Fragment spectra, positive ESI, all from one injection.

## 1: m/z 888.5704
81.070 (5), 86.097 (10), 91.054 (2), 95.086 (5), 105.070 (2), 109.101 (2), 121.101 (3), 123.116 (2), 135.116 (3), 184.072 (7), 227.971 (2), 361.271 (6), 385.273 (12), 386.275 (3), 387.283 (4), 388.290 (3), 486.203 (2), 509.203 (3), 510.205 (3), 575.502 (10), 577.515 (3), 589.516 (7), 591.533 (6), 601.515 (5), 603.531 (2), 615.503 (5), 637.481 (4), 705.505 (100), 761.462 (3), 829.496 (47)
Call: Unassigned. It comes off at 5.9 min. Energy setting: 25.

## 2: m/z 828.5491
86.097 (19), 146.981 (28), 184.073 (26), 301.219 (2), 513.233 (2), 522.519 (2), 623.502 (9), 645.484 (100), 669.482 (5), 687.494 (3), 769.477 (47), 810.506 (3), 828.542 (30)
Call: Likely formula C46H80NO8P ([M+Na]+, ion C46H80NNaO8P+). Class: Glycerophospholipids. Estimated probability 0.95. It comes off at 5.9 min. Energy setting: 25.

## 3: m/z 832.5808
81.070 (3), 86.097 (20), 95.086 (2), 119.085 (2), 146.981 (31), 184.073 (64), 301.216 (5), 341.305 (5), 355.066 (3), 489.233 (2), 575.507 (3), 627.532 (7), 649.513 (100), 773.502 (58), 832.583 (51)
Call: Likely formula C46H84NO8P ([M+Na]+, ion C46H84NNaO8P+). Class: Glycerophospholipids. Estimated probability 0.96. It comes off at 5.9 min. Energy setting: 25.

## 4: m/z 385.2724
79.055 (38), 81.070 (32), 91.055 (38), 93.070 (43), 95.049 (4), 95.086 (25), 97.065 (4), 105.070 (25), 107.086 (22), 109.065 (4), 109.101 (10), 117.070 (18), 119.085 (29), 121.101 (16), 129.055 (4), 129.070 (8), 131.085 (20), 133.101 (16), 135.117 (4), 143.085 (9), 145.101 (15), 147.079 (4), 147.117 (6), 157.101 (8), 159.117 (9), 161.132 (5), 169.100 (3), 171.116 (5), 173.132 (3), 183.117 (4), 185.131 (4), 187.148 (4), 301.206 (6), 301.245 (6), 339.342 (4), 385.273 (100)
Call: Composition C25H37O3+; not identified further. Estimated probability 1.00. It comes off at 6.0 min. Energy setting: 25.

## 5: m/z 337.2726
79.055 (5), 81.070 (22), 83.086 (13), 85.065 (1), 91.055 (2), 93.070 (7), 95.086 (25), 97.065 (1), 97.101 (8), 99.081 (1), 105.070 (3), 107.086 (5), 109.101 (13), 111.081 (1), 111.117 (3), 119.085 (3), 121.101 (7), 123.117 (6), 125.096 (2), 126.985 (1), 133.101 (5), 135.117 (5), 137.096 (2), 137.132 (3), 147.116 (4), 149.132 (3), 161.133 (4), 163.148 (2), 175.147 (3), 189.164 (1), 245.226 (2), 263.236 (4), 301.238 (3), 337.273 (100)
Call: Composition C21H37O3+; not identified further. May be an in-source fragment. Estimated probability 1.00. It comes off at 6.0 min. Energy setting: 25.

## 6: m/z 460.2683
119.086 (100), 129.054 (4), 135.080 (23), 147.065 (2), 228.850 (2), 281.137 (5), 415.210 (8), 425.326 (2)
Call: Unassigned. It comes off at 6.4 min. Energy setting: 25.

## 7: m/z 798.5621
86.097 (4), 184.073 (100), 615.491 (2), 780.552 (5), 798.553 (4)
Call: Lipid PC 36:4;O (C44H80NO9P, [M+H]+); chains and positions are not fixed. Estimated probability 0.98. It comes off at 6.4 min. Energy setting: 25.

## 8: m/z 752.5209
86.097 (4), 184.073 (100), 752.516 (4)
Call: Lipid PC 34:5 (C42H74NO8P, [M+H]+); chains and positions are not fixed. Estimated probability 0.99. It comes off at 6.6 min. Energy setting: 25.

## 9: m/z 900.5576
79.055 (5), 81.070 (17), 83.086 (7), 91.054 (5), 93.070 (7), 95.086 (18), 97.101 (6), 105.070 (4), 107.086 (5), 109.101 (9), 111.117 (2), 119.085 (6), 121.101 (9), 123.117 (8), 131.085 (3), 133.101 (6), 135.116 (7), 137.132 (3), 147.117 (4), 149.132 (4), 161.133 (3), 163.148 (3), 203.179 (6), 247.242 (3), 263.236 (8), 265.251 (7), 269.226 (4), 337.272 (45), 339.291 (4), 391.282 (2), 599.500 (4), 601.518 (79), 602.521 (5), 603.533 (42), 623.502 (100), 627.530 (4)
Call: [M+NH4]+ of PI 38:6, C47H79O13P (rule-based lipid annotation). It comes off at 6.7 min. Energy setting: 25.

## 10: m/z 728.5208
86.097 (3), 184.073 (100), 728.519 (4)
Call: Lipid PC 32:3 (C40H74NO8P, [M+H]+); chains and positions are not fixed. Estimated probability 0.97. It comes off at 6.8 min. Energy setting: 25.

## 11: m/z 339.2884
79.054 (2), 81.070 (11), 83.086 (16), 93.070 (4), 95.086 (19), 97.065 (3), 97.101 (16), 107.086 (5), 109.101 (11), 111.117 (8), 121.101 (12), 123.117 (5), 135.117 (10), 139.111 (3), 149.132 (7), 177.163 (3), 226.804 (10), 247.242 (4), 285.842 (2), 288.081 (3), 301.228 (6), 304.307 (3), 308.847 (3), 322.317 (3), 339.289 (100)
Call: Composition C21H39O3+; not identified further. Class: Glycerolipids. Estimated probability 1.00. It comes off at 6.9 min. Energy setting: 25.

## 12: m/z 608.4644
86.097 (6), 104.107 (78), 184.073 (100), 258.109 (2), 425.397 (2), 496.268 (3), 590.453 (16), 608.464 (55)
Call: LPC 24:0, C32H66NO7P, [M+H]+; lysophosphatidylcholine by its class-specific fragments. It comes off at 6.9 min. Energy setting: 25.

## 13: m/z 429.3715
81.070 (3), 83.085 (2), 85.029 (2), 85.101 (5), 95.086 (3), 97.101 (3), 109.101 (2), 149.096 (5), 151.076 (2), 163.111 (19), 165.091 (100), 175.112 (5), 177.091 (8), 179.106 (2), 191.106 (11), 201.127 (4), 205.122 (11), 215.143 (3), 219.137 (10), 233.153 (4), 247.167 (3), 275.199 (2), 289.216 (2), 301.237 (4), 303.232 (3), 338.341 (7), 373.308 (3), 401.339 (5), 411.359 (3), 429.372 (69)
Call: Composition C29H49O2+; not identified further. Class: Prenol lipids. Estimated probability 0.99. It comes off at 7.0 min. Energy setting: 25.

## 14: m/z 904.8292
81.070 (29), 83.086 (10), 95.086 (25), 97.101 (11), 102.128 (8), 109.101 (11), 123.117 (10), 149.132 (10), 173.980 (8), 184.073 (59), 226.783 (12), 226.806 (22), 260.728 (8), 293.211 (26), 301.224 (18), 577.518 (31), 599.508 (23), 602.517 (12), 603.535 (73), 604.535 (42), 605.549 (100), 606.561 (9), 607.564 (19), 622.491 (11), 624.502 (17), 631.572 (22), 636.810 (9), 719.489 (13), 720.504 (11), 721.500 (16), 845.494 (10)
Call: Lipid: TG 54:2 (C57H106O6, [M+NH4]+). It comes off at 7.0 min. Energy setting: 25.

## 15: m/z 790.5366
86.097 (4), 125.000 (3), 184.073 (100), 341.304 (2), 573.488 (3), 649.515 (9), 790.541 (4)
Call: Composition C45H77NO8P+; not identified further. Class: Glycerophospholipids. Estimated probability 1.00. It comes off at 7.0 min. Energy setting: 25.

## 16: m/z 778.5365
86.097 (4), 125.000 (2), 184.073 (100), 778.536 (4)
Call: Likely formula C44H76NO8P ([M+H]+, ion C44H77NO8P+). Class: Glycerophospholipids. Estimated probability 0.97. It comes off at 7.1 min. Energy setting: 25.

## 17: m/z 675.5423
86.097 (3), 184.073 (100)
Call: Likely formula C37H75N2O6P ([M+H]+, ion C37H76N2O6P+). Estimated probability 0.96. It comes off at 7.1 min. Energy setting: 25.

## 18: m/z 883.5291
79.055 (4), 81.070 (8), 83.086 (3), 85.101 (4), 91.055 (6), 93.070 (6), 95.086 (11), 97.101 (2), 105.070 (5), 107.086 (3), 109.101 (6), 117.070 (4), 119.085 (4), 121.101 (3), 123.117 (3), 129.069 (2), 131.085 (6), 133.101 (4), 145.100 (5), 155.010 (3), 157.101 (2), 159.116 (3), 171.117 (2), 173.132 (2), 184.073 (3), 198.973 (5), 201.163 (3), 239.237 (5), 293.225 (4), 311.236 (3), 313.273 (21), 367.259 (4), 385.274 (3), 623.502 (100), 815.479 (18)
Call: Lipid PI 38:6 (C47H79O13P, [M+H]+); chains and positions are not fixed. Estimated probability 0.96. It comes off at 7.2 min. Energy setting: 25.

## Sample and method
Sample origin: Mus musculus
Mass spectrometer: Thermo Q Exactive Plus Orbitrap
Treatment: 24 h fasting then N-acetylcysteine
Material: liver
Time: 3 h NAC
Method: positive mode, reversed phase C18
Genotype: wild type
Title: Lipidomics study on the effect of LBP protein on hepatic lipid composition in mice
